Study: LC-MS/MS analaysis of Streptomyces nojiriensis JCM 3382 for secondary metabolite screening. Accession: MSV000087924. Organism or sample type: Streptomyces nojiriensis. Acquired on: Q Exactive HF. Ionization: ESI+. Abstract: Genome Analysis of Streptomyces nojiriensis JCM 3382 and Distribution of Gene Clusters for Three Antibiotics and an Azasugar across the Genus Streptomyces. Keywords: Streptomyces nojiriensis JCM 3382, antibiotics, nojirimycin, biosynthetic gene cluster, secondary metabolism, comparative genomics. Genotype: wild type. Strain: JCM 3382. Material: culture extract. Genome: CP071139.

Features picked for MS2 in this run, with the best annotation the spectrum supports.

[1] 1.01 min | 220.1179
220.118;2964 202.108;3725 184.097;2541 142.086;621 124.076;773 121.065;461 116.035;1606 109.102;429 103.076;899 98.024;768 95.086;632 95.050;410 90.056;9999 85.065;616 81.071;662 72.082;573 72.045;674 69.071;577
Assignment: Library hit: pantothenic acid; C9H17NO5; [M+H]+; CC(C)(CO)C(O)C(=O)NCCC(=O)O. No standard was run, so an isomer is possible.
Peak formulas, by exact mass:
m/z 69.071 C5H9+
m/z 72.045 C3H6NO+
m/z 85.065 C5H9O+
m/z 90.056 C3H8NO2+
m/z 95.050 C6H7O+
m/z 98.024 C4H4NO2+
m/z 103.076 C5H11O2+ from *C(O)C(C)(C)CO
m/z 116.035 C4H6NO3+ from *C(=O)NCCC(=O)O
m/z 124.076 C7H10NO+ loss of C2H8O4
m/z 142.086 C7H12NO2+ loss of C2H6O3
m/z 184.097 C9H14NO3+ loss of 2 H2O
m/z 202.108 C9H16NO4+ loss of H2O
m/z 220.118 precursor

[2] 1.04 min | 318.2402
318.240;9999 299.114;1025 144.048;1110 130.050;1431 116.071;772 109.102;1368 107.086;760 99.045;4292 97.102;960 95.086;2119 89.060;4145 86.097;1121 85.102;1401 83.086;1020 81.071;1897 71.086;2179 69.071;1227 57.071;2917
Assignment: The ion is C18H33NNaO2+. Another ion of the same compound would help confirm this.
Peak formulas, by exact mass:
m/z 57.071 C4H9+
m/z 69.071 C5H9+
m/z 71.086 C5H11+
m/z 81.071 C6H9+
m/z 83.086 C6H11+
m/z 85.102 C6H13+
m/z 86.097 C5H12N+
m/z 95.086 C7H11+
m/z 97.102 C7H13+
m/z 99.045 C5H7O2+
m/z 107.086 C8H11+
m/z 109.102 C8H13+
m/z 116.071 C5H10NO2+
m/z 318.240 precursor

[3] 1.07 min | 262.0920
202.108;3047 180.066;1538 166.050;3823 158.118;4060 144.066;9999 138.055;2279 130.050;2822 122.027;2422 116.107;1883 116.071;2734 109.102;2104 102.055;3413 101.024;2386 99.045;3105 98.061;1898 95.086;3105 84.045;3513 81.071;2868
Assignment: Tentative composition C10H16NO7+.
Peak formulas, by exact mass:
m/z 81.071 C6H9+
m/z 84.045 C4H6NO+
m/z 95.086 C7H11+
m/z 98.061 C5H8NO+
m/z 99.045 C5H7O2+
m/z 101.024 C4H5O3+
m/z 102.055 C4H8NO2+
m/z 109.102 C8H13+
m/z 116.071 C5H10NO2+
m/z 116.107 C6H14NO+
m/z 130.050 C5H8NO3+
m/z 138.055 C7H8NO2+
m/z 144.066 C6H10NO3+
m/z 166.050 C8H8NO3+ loss of C2H8O4
m/z 180.066 C9H10NO3+ loss of CH6O4

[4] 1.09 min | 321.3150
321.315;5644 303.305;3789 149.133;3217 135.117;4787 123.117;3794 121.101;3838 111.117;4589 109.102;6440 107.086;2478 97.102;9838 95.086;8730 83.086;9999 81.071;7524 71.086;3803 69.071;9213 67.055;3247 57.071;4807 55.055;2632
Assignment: The ion is C22H41O+. May be an in-source fragment.
Peak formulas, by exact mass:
m/z 55.055 C4H7+
m/z 57.071 C4H9+
m/z 67.055 C5H7+
m/z 69.071 C5H9+
m/z 71.086 C5H11+
m/z 81.071 C6H9+
m/z 83.086 C6H11+
m/z 95.086 C7H11+
m/z 97.102 C7H13+
m/z 107.086 C8H11+
m/z 109.102 C8H13+
m/z 111.117 C8H15+
m/z 121.101 C9H13+
m/z 123.117 C9H15+
m/z 135.117 C10H15+
m/z 149.133 C11H17+
m/z 303.305 C22H39+ loss of H2O
m/z 321.315 precursor

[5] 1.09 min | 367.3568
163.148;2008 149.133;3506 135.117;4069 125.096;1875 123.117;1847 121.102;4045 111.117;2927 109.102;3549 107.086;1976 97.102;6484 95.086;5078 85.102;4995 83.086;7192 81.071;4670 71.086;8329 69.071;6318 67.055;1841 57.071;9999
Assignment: The ion is C24H47O2+. Class: Fatty Acyls.
Peak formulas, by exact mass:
m/z 57.071 C4H9+
m/z 67.055 C5H7+
m/z 69.071 C5H9+
m/z 71.086 C5H11+
m/z 81.071 C6H9+
m/z 83.086 C6H11+
m/z 85.102 C6H13+
m/z 95.086 C7H11+
m/z 97.102 C7H13+
m/z 107.086 C8H11+
m/z 109.102 C8H13+
m/z 111.117 C8H15+
m/z 121.102 C9H13+
m/z 123.117 C9H15+
m/z 125.096 C8H13O+
m/z 135.117 C10H15+
m/z 149.133 C11H17+
m/z 163.148 C12H19+

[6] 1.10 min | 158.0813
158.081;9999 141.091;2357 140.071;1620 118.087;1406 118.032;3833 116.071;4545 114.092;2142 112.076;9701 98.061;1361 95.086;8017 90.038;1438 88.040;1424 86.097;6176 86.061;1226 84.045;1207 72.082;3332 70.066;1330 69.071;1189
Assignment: Likely formula C7H11NO3 ([M+H]+, ion C7H12NO3+).
Peak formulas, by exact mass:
m/z 69.071 C5H9+ loss of C2H3NO3
m/z 70.066 C4H8N+ loss of C3H4O3
m/z 72.082 C4H10N+ loss of C3H2O3
m/z 84.045 C4H6NO+ loss of C3H6O2
m/z 86.061 C4H8NO+ loss of C3H4O2
m/z 86.097 C5H12N+ loss of C2O3
m/z 88.040 C3H6NO2+ loss of C4H6O
m/z 98.061 C5H8NO+ loss of C2H4O2
m/z 112.076 C6H10NO+ loss of CH2O2
m/z 114.092 C6H12NO+ loss of CO2
m/z 116.071 C5H10NO2+ loss of C2H2O
m/z 140.071 C7H10NO2+ loss of H2O
m/z 158.081 precursor

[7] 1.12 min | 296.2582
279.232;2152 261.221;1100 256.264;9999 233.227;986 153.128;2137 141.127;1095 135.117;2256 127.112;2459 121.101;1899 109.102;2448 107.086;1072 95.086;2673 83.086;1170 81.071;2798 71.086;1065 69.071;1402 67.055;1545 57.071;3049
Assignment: The ion is C18H34NO2+.
Peak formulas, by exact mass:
m/z 57.071 C4H9+
m/z 67.055 C5H7+
m/z 69.071 C5H9+
m/z 71.086 C5H11+
m/z 81.071 C6H9+
m/z 83.086 C6H11+
m/z 95.086 C7H11+
m/z 107.086 C8H11+
m/z 109.102 C8H13+
m/z 121.101 C9H13+
m/z 127.112 C8H15O+
m/z 135.117 C10H15+
m/z 141.127 C9H17O+
m/z 153.128 C10H17O+
m/z 233.227 C17H29+ loss of CH5NO2
m/z 261.221 C18H29O+ loss of H2O + NH3
m/z 279.232 C18H31O2+ loss of NH3

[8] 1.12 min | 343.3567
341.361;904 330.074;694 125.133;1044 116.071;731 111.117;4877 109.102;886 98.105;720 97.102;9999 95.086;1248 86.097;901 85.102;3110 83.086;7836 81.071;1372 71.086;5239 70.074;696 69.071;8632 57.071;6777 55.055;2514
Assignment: Likely formula C22H46O2 ([M+H]+, ion C22H47O2+). Class: Fatty Acyls.
Peak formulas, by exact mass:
m/z 55.055 C4H7+
m/z 57.071 C4H9+
m/z 69.071 C5H9+
m/z 71.086 C5H11+
m/z 81.071 C6H9+
m/z 83.086 C6H11+
m/z 85.102 C6H13+
m/z 95.086 C7H11+
m/z 97.102 C7H13+
m/z 109.102 C8H13+
m/z 111.117 C8H15+
m/z 125.133 C9H17+
Ranked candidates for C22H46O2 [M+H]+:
1,22-Docosanediol, OCCCCCCCCCCCCCCCCCCCCCCO, p=6%
docosane-1,13-diol, CCCCCCCCCC(O)CCCCCCCCCCCCO, p=5%
CC(O)CCCCCCCCCCCCCCCCCCCCO (in silico), p=3%
CCCCCCCCCCC(O)CCCCCCCCCCCO (in silico), p=3%
something else, p=83%

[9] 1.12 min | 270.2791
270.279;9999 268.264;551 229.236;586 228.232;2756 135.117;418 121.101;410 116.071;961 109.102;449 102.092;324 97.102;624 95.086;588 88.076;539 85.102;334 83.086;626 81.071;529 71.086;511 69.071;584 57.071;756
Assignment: The ion is C17H36NO+.
Peak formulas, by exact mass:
m/z 57.071 C4H9+
m/z 69.071 C5H9+
m/z 71.086 C5H11+
m/z 81.071 C6H9+
m/z 83.086 C6H11+
m/z 85.102 C6H13+
m/z 88.076 C4H10NO+
m/z 95.086 C7H11+
m/z 97.102 C7H13+
m/z 102.092 C5H12NO+
m/z 109.102 C8H13+
m/z 121.101 C9H13+
m/z 135.117 C10H15+
m/z 228.232 C14H30NO+ loss of C3H6
m/z 270.279 precursor

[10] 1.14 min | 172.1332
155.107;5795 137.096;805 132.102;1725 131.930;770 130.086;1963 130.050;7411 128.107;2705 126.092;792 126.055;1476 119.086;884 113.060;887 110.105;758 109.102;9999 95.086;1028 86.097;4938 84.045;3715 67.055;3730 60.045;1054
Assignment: The ion is C9H18NO2+.
Peak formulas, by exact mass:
m/z 60.045 C2H6NO+
m/z 67.055 C5H7+
m/z 84.045 C4H6NO+ loss of C5H12O
m/z 86.097 C5H12N+ loss of C4H6O2
m/z 95.086 C7H11+ loss of C2H7NO2
m/z 109.102 C8H13+ loss of CH5NO2
m/z 113.060 C6H9O2+ loss of C3H9N
m/z 119.086 C9H11+ loss of 2 H2O + NH3
m/z 126.092 C7H12NO+ loss of C2H6O
m/z 128.107 C7H14NO+ loss of C2H4O
m/z 130.086 C6H12NO2+ loss of C3H6
m/z 132.102 C6H14NO2+ loss of C3H4
m/z 137.096 C9H13O+ loss of H2O + NH3
m/z 155.107 C9H15O2+ loss of NH3

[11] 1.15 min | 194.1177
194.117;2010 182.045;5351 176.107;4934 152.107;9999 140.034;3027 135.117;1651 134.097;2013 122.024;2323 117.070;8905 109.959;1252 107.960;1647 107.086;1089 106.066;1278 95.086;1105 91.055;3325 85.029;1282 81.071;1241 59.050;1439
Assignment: The ion is C11H16NO2+.
Peak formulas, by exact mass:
m/z 59.050 C3H7O+
m/z 81.071 C6H9+
m/z 85.029 C4H5O2+
m/z 91.055 C7H7+
m/z 95.086 C7H11+ loss of C4H5NO2
m/z 106.066 C7H8N+ loss of C4H8O2
m/z 107.086 C8H11+ loss of C3H5NO2
m/z 117.070 C9H9+ loss of C2H7NO2
m/z 122.024 C6H4NO2+ loss of C5H12
m/z 134.097 C9H12N+ loss of C2H4O2
m/z 135.117 C10H15+ loss of CHNO2
m/z 152.107 C9H14NO+ loss of C2H2O
m/z 176.107 C11H14NO+ loss of H2O
m/z 194.117 precursor
Ranked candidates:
N-(1-Hydroxy-3-phenylpropan-2-yl)acetamide, CC(=O)NC(CO)Cc1ccccc1 as [M+H]+, p=21%
Cinnamyl acetate, CC(=O)OCC=Cc1ccccc1 as [M+NH4]+, p=4%
something else, p=75%

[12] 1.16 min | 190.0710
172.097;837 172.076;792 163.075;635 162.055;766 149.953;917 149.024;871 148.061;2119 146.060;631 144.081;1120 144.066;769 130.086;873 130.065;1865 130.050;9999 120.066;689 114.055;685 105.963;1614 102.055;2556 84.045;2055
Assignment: Likely formula C7H11NO5 ([M+H]+, ion C7H12NO5+).
Peak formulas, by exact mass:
m/z 84.045 C4H6NO+
m/z 102.055 C4H8NO2+ loss of C3H4O3
m/z 114.055 C5H8NO2+ loss of C2H4O3
m/z 120.066 C4H10NO3+ loss of C3H2O2
m/z 130.050 C5H8NO3+ loss of C2H4O2
m/z 144.066 C6H10NO3+ loss of CH2O2
m/z 148.061 C5H10NO4+ loss of C2H2O
Ranked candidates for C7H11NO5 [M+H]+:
N-acetyl-dl-glutamic acid, CC(=O)NC(CCC(=O)O)C(=O)O, p=26%
something else, p=74%

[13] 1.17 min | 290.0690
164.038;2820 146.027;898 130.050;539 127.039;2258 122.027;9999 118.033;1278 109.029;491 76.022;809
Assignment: Likely formula C11H15NO6S ([M+H]+, ion C11H16NO6S+). Class: Carboxylic acids and derivatives.
Peak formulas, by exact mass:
m/z 76.022 C2H6NS+
m/z 109.029 C6H5O2+
m/z 118.033 C4H8NOS+
m/z 122.027 C3H8NO2S+
m/z 127.039 C6H7O3+
m/z 130.050 C5H8NO3+
m/z 146.027 C5H8NO2S+
m/z 164.038 C5H10NO3S+
Ranked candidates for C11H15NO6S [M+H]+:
CC(=O)NC(CSC1CC(=O)CC1C(=O)O)C(=O)O (in silico), p=12%
CC(=O)NC(CSCC1C(=O)CC1C(=O)O)C(=O)O, p=6%
CC(=O)NC(CSC(C=CC=O)CC(=O)O)C(=O)O (in silico), p=3%
something else, p=79%

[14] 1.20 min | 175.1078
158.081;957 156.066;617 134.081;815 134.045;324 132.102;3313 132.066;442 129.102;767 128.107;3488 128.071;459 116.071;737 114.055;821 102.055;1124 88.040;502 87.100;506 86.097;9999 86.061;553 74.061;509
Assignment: Likely formula C7H14N2O3 ([M+H]+, ion C7H15N2O3+).
Peak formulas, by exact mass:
m/z 74.061 C3H8NO+
m/z 86.061 C4H8NO+ loss of C3H7NO2
m/z 86.097 C5H12N+ loss of C2H3NO3
m/z 88.040 C3H6NO2+ loss of C4H9NO
m/z 102.055 C4H8NO2+ loss of C3H7NO
m/z 114.055 C5H8NO2+ loss of C2H7NO
m/z 116.071 C5H10NO2+ loss of C2H5NO
m/z 128.071 C6H10NO2+ loss of CH5NO
m/z 129.102 C6H13N2O+ loss of CH2O2
m/z 132.066 C5H10NO3+ loss of C2H5N
m/z 132.102 C6H14NO2+ loss of HNCO
m/z 134.081 C5H12NO3+ loss of C2H3N
m/z 158.081 C7H12NO3+ loss of NH3
Ranked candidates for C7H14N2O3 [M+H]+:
CC(C)CC(NC(N)=O)C(=O)O, p=23%
2-(carbamoylamino)-3-methylpentanoic acid, CCC(C)C(NC(N)=O)C(=O)O, p=4%
something else, p=73%

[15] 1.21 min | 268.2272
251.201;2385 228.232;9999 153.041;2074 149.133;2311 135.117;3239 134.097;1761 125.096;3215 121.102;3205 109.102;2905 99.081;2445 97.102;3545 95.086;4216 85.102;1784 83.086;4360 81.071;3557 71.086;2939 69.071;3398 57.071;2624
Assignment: The ion is C16H30NO2+.
Peak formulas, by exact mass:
m/z 57.071 C4H9+
m/z 69.071 C5H9+
m/z 71.086 C5H11+
m/z 81.071 C6H9+
m/z 83.086 C6H11+
m/z 85.102 C6H13+
m/z 95.086 C7H11+
m/z 97.102 C7H13+
m/z 99.081 C6H11O+
m/z 109.102 C8H13+
m/z 121.102 C9H13+
m/z 125.096 C8H13O+
m/z 135.117 C10H15+
m/z 149.133 C11H17+
m/z 251.201 C16H27O2+ loss of NH3

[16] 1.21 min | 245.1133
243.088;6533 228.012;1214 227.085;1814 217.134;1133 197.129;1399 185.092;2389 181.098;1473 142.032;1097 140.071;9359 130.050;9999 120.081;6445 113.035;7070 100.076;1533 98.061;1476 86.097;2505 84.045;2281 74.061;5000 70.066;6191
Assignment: Likely formula C10H16N2O5 ([M+H]+, ion C10H17N2O5+). Class: Carboxylic acids and derivatives.
Peak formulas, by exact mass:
m/z 70.066 C4H8N+
m/z 74.061 C3H8NO+
m/z 84.045 C4H6NO+
m/z 86.097 C5H12N+
m/z 98.061 C5H8NO+
m/z 100.076 C5H10NO+
m/z 113.035 C4H5N2O2+
m/z 120.081 C8H10N+
m/z 130.050 C5H8NO3+
m/z 140.071 C7H10NO2+
m/z 181.098 C9H13N2O2+ loss of CH2O2 + H2O
m/z 185.092 C8H13N2O3+ loss of C2H4O2

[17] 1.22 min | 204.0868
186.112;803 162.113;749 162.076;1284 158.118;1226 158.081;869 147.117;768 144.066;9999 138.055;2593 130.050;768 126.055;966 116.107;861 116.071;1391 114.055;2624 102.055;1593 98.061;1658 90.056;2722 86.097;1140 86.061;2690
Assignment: The ion is C8H14NO5+. Class: Carboxylic acids and derivatives.
Peak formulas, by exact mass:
m/z 86.061 C4H8NO+
m/z 86.097 C5H12N+
m/z 90.056 C3H8NO2+
m/z 98.061 C5H8NO+
m/z 102.055 C4H8NO2+
m/z 114.055 C5H8NO2+ loss of C3H6O3
m/z 116.071 C5H10NO2+ loss of C3H4O3
m/z 116.107 C6H14NO+ loss of C2O4
m/z 126.055 C6H8NO2+ loss of C2H6O3
m/z 130.050 C5H8NO3+ loss of C3H6O2
m/z 138.055 C7H8NO2+ loss of CH6O3
m/z 144.066 C6H10NO3+ loss of C2H4O2
m/z 158.081 C7H12NO3+ loss of CH2O2
m/z 162.076 C6H12NO4+ loss of C2H2O

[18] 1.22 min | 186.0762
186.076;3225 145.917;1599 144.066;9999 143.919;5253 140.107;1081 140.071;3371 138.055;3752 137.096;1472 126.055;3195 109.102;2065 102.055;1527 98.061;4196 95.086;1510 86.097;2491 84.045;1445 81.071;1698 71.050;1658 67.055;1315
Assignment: The ion is C8H12NO4+.
Peak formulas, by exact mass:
m/z 67.055 C5H7+
m/z 71.050 C4H7O+
m/z 81.071 C6H9+
m/z 84.045 C4H6NO+
m/z 86.097 C5H12N+ loss of C3O4
m/z 95.086 C7H11+ loss of CHNO4
m/z 98.061 C5H8NO+ loss of C3H4O3
m/z 102.055 C4H8NO2+ loss of C4H4O2
m/z 126.055 C6H8NO2+ loss of C2H4O2
m/z 138.055 C7H8NO2+ loss of CH4O2
m/z 140.071 C7H10NO2+ loss of CH2O2
m/z 144.066 C6H10NO3+ loss of C2H2O
m/z 186.076 precursor
Ranked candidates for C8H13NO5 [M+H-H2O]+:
N2-Acetyl-aminoadipate, CC(=O)NC(CCCC(=O)O)C(=O)O, p=29%
2-[acetyl(methyl)amino]pentanedioic acid, CC(=O)N(C)C(CCC(=O)O)C(=O)O, p=3%
something else, p=68%

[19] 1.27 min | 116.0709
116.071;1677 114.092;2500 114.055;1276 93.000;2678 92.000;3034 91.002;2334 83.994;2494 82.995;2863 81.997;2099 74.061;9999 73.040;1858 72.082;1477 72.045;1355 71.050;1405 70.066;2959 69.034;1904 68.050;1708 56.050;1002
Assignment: Likely formula C5H9NO2 ([M+H]+, ion C5H10NO2+).
Peak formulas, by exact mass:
m/z 56.050 C3H6N+ loss of C2H4O2
m/z 68.050 C4H6N+ loss of CH4O2
m/z 69.034 C4H5O+ loss of CH5NO
m/z 70.066 C4H8N+ loss of CH2O2
m/z 71.050 C4H7O+ loss of CH3NO
m/z 72.045 C3H6NO+ loss of C2H4O
m/z 72.082 C4H10N+ loss of CO2
m/z 74.061 C3H8NO+ loss of C2H2O
m/z 116.071 precursor

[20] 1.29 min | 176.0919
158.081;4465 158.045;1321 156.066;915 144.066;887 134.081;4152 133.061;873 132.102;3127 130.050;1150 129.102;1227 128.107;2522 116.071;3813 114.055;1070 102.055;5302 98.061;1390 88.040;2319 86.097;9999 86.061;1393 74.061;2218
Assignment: Likely formula C7H13NO4 ([M+H]+, ion C7H14NO4+).
Peak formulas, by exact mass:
m/z 74.061 C3H8NO+
m/z 86.061 C4H8NO+ loss of C3H6O3
m/z 86.097 C5H12N+ loss of C2H2O4
m/z 88.040 C3H6NO2+ loss of C4H8O2
m/z 98.061 C5H8NO+ loss of C2H6O3
m/z 102.055 C4H8NO2+ loss of C3H6O2
m/z 114.055 C5H8NO2+ loss of C2H6O2
m/z 116.071 C5H10NO2+ loss of C2H4O2
m/z 130.050 C5H8NO3+ loss of C2H6O
m/z 132.102 C6H14NO2+ loss of CO2
m/z 134.081 C5H12NO3+ loss of C2H2O
m/z 144.066 C6H10NO3+ loss of CH4O
m/z 158.081 C7H12NO3+ loss of H2O

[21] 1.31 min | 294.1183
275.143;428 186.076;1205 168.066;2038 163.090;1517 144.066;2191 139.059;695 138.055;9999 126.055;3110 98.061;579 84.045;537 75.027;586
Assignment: Putatively N-Acetylmuramic Acid (C11H19NO8, [M+H]+): C1(OC(C)C(=O)O)C(O)C(CO)OC(O)C1N=C(C)O.
Peak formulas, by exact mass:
m/z 84.045 C4H6NO+
m/z 98.061 C5H8NO+
m/z 126.055 C6H8NO2+
m/z 138.055 C7H8NO2+
m/z 144.066 C6H10NO3+
m/z 168.066 C8H10NO3+
m/z 186.076 C8H12NO4+

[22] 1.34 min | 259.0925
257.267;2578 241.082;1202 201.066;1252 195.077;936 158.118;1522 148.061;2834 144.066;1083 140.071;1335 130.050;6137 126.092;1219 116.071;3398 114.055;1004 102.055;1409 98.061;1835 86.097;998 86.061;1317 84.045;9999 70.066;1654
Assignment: The ion is C10H15N2O6+.
Peak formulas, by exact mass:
m/z 70.066 C4H8N+
m/z 84.045 C4H6NO+
m/z 86.061 C4H8NO+
m/z 86.097 C5H12N+
m/z 98.061 C5H8NO+
m/z 102.055 C4H8NO2+
m/z 114.055 C5H8NO2+
m/z 116.071 C5H10NO2+
m/z 126.092 C7H12NO+
m/z 130.050 C5H8NO3+
m/z 140.071 C7H10NO2+
m/z 144.066 C6H10NO3+
m/z 148.061 C5H10NO4+
m/z 195.077 C9H11N2O3+ loss of CH2O2 + H2O
m/z 241.082 C10H13N2O5+ loss of H2O

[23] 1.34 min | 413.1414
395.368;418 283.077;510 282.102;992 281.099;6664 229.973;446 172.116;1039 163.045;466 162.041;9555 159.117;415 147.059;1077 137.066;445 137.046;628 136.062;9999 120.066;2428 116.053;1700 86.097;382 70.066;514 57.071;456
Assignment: Tentative: N6-Threonylcarbamoyladenosine (C15H20N6O8, [M+H]+), CC(O)C(NC(=O)Nc1ncnc2c1ncn2C1OC(CO)C(O)C1O)C(=O)O, or a close isomer.
Peak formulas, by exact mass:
m/z 120.066 C4H10NO3+
m/z 136.062 C5H6N5+
m/z 162.041 C6H4N5O+
m/z 281.099 C10H13N6O4+

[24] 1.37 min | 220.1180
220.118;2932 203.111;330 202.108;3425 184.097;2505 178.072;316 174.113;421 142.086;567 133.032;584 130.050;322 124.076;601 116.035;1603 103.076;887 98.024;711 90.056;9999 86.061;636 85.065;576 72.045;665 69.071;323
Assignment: Putatively pantothenic acid (C9H17NO5, [M+H]+): C(O)C(C)(C)C(O)C(=O)NCCC(=O)O.
Peak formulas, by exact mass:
m/z 69.071 C5H9+
m/z 72.045 C3H6NO+
m/z 85.065 C5H9O+
m/z 90.056 C3H8NO2+
m/z 98.024 C4H4NO2+
m/z 103.076 C5H11O2+ from *C(O)C(C)(C)CO
m/z 116.035 C4H6NO3+ from *C(=O)NCCC(=O)O
m/z 124.076 C7H10NO+ loss of C2H8O4
m/z 142.086 C7H12NO2+ loss of C2H6O3
m/z 174.113 C8H16NO3+ loss of CH2O2
m/z 184.097 C9H14NO3+ loss of 2 H2O
m/z 202.108 C9H16NO4+ loss of H2O
m/z 220.118 precursor

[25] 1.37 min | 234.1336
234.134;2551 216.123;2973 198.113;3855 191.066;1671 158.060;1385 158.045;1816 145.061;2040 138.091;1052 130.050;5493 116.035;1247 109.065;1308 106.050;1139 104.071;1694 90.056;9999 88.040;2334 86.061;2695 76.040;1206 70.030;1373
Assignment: Likely formula C10H19NO5 ([M+H]+, ion C10H20NO5+).
Peak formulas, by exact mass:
m/z 70.030 C3H4NO+
m/z 76.040 C2H6NO2+
m/z 86.061 C4H8NO+
m/z 88.040 C3H6NO2+
m/z 90.056 C3H8NO2+
m/z 104.071 C4H10NO2+
m/z 106.050 C3H8NO3+
m/z 109.065 C7H9O+
m/z 116.035 C4H6NO3+
m/z 130.050 C5H8NO3+
m/z 138.091 C8H12NO+ loss of C2H8O4
m/z 198.113 C10H16NO3+ loss of 2 H2O
m/z 216.123 C10H18NO4+ loss of H2O
m/z 234.134 precursor
Ranked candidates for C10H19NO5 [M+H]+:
CC(O)C(C)(C)C(O)C(=O)NCCC(=O)O, p=21%
something else, p=79%

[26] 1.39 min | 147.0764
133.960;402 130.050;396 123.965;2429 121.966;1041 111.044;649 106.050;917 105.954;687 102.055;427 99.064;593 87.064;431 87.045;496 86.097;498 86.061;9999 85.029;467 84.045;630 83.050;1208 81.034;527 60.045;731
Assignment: Likely formula C5H10N2O3 ([M+H]+, ion C5H11N2O3+).
Peak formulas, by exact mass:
m/z 60.045 C2H6NO+ loss of C3H5NO2
m/z 84.045 C4H6NO+ loss of CH5NO2
m/z 85.029 C4H5O2+ loss of CH6N2O
m/z 86.061 C4H8NO+ loss of CH3NO2
m/z 87.045 C4H7O2+ loss of CH4N2O
m/z 102.055 C4H8NO2+ loss of CH3NO
m/z 106.050 C3H8NO3+ loss of C2H3N
Ranked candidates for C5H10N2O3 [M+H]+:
4-Ureido-butyric acid, NC(=O)NCCCC(=O)O, p=31%
something else, p=69%

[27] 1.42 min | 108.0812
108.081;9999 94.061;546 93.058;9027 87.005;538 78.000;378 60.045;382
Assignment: Likely formula C7H9N ([M+H]+, ion C7H10N+).
Peak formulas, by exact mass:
m/z 93.058 C6H7N+•
m/z 108.081 precursor
Ranked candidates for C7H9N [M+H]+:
N-Methylaniline, CNc1ccccc1, p=11%
4-ethylpyridine, CCc1ccncc1, p=6%
o-Toluidine, Cc1ccccc1N, p=6%
3-ethylpyridine, CCc1cccnc1, p=5%
something else, p=72%

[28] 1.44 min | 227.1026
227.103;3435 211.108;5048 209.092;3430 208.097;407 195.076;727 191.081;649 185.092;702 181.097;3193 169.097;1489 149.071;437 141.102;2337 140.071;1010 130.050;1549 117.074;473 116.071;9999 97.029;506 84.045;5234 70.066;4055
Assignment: Likely formula C10H14N2O4 ([M+H]+, ion C10H15N2O4+).
Peak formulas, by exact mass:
m/z 70.066 C4H8N+
m/z 84.045 C4H6NO+
m/z 97.029 C5H5O2+
m/z 116.071 C5H10NO2+
m/z 130.050 C5H8NO3+ loss of C5H7NO
m/z 140.071 C7H10NO2+ loss of C3H5NO2
m/z 141.102 C7H13N2O+ loss of C3H2O3
m/z 149.071 C8H9N2O+ loss of C2H6O3
m/z 169.097 C8H13N2O2+ loss of C2H2O2
m/z 181.097 C9H13N2O2+ loss of CH2O2
m/z 185.092 C8H13N2O3+ loss of C2H2O
m/z 191.081 C10H11N2O2+ loss of 2 H2O
m/z 209.092 C10H13N2O3+ loss of H2O
m/z 227.103 precursor
Ranked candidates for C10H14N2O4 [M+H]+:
PyroGlu-Pro, O=C1CCC(C(=O)N2CCCC2C(=O)O)N1, p=8%
CC1NC(C(=O)N2CCCC2C(=O)O)=CO1, p=4%
something else, p=88%

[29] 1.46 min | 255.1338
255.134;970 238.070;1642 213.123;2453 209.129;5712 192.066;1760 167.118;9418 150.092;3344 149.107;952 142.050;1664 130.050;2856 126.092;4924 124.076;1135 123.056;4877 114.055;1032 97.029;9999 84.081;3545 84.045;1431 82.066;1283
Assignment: Likely formula C12H18N2O4 ([M+H]+, ion C12H19N2O4+).
Peak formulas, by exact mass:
m/z 82.066 C5H8N+
m/z 84.045 C4H6NO+
m/z 84.081 C5H10N+
m/z 97.029 C5H5O2+
m/z 114.055 C5H8NO2+
m/z 123.056 C6H7N2O+
m/z 124.076 C7H10NO+
m/z 126.092 C7H12NO+
m/z 130.050 C5H8NO3+
m/z 142.050 C6H8NO3+
m/z 149.107 C9H13N2+
m/z 150.092 C9H12NO+
m/z 167.118 C9H15N2O+ loss of C3H4O3
m/z 192.066 C10H10NO3+ loss of C2H9NO
m/z 209.129 C11H17N2O2+ loss of CH2O2
m/z 213.123 C10H17N2O3+ loss of C2H2O
m/z 255.134 precursor
